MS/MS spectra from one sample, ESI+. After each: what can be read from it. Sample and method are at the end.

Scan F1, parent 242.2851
242.284 999 C16H36N+ (precursor)
225.148 71
205.206 96
174.053 49
85.101 221 C6H13+
Assignment: The ion is C16H36N+. RT = 349 s

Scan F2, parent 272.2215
272.225 375
243.129 82
238.227 99
230.041 51
137.129 56
121.100 73 C9H13+
90.079 110
90.054 999 C3H8NO2+
Assignment: Likely formula C15H29NO3 ([M+H]+, ion C15H30NO3+). RT = 343 s.
Candidates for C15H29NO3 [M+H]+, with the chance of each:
N-Dodecanoyl-N-methylglycine, CCCCCCCCCCCC(=O)N(C)CC(=O)O: 0.30
2-(dodecanoylamino)propanoic acid, CCCCCCCCCCCC(=O)NC(C)C(=O)O: 0.04
none of these: 0.66

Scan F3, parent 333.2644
297.243 261 C18H33O3+
280.241 230
279.231 999 C18H31O2+
261.223 68
201.152 106
187.133 121 C10H19O3+
169.123 105 C10H17O2+
147.118 73
139.116 79
135.119 73
127.112 153 C8H15O+
121.101 92 C9H13+
113.095 59 C7H13O+
81.070 128 C6H9+
Assignment: Likely formula C18H36O5 ([M+H]+, ion C18H37O5+). Likely class: Fatty Acyls. RT = 285 s.
Candidates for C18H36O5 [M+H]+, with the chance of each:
10,11,12-trihydroxyoctadecanoic acid, CCCCCCC(O)C(O)C(O)CCCCCCCCC(=O)O: 0.09
9,11,12-trihydroxyoctadecanoic acid, CCCCCCC(O)C(O)CC(O)CCCCCCCC(=O)O: 0.04
9,10,12-trihydroxyoctadecanoic acid, CCCCCCC(O)CC(O)C(O)CCCCCCCC(=O)O: 0.04
Isophloionolic acid, O=C(O)CCCCCCCC(O)C(O)CCCCCCCCO: 0.03
none of these: 0.80

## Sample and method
Acquired on: maXis
Study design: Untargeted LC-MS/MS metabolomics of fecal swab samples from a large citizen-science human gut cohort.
Run type: blank
Data set: AmericanGut3K dataset
Accession: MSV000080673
